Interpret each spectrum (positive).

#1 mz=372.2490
114.0914  208 C6H12NO+
206.1176  58
224.1283  168 C12H18NO3+
241.1547  999 C12H21N2O3+
242.1387  320 C12H20NO4+
242.1580  73
338.2157  56
354.2388  383 C18H32N3O4+ (H2O lost)
355.2419  189
Interpretation: C18H34N3O5+; most likely C18H33N3O5 as [M+H]+. No structure assigned. RT = 2279 s

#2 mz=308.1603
138.0914  89 C8H12NO+
146.0601  186 C9H8NO+
163.0867  255 C9H11N2O+
181.0972  228 C9H13N2O2+
198.1238  366 C9H16N3O2+
262.1551  75 C14H20N3O2+ (CH2O2 lost)
264.1707  183 C14H22N3O2+ (CO2 lost)
280.1656  999 C14H22N3O3+ (CO lost)
281.1497  237 C14H21N2O4+ (HCN lost)
290.1499  791 C15H20N3O3+ (H2O lost)
Interpretation: The ion is C15H22N3O4+. RT = 2281 s

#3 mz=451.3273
207.1493  129 C12H19N2O+
209.1649  55 C12H21N2O+
323.2806  51 C18H35N4O+
324.2647  153 C18H34N3O2+
336.2282  67 C18H30N3O3+
433.3177  688 C24H41N4O3+ (H2O lost)
434.3212  91
451.3277  999 C24H43N4O4+ precursor
Interpretation: C24H43N4O4+; most likely C24H42N4O4 as [M+H]+. No structure assigned. Class: Lactams. RT = 2262 s.
Structure candidates for C24H42N4O4 [M+H]+, most likely first: O=C1CCCCC(=O)NCCCCCCNC(=O)CCCCC(=O)NCCCCC=CN1 (in silico) 0.17 | none of these 0.83

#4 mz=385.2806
224.1282  48 C12H18NO3+
241.1548  499 C12H21N2O3+
255.1703  999 C13H23N2O3+
357.2862  330 C18H37N4O3+ (CO lost)
367.2344  43
367.2705  255 C19H35N4O3+ (H2O lost)
368.0766  125
368.2180  56
368.2543  272 C19H34N3O4+ (NH3 lost)
385.2809  228 C19H37N4O4+ precursor
Interpretation: C19H37N4O4+; most likely C19H36N4O4 as [M+H]+. No structure assigned. RT = 2274 s.
Structure candidates for C19H36N4O4 [M+H]+, most likely first: CNC(=O)CCCCCNC(=O)CCCCC(=O)NCCCCCC(N)=O 0.42 | none of these 0.58

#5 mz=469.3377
433.3177  198 C24H41N4O3+ (2 H2O lost)
451.3277  999 C24H43N4O4+ (H2O lost)
452.3319  84
469.3383  221 C24H45N4O5+ precursor
Interpretation: C24H45N4O5+; most likely C24H44N4O5 as [M+H]+. No structure assigned. RT = 2252 s

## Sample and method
Source given for the study: environmental samples
Instrument: LTQ Orbitrap Velos Pro
Preparation in this study: Filtered stream water, nano-HPLC on in-house C18 column (ACN/water/formic acid gradient), LTQ Orbitrap Velos Pro, positive ESI, data-dependent top 5 CID MS2.
Treatment: DBNPA biocide
Time: day 0
Setting: Laurel stream
Health: hydraulic fracturing impacted
Material: stream water
Microcosm type: abiotic
Study: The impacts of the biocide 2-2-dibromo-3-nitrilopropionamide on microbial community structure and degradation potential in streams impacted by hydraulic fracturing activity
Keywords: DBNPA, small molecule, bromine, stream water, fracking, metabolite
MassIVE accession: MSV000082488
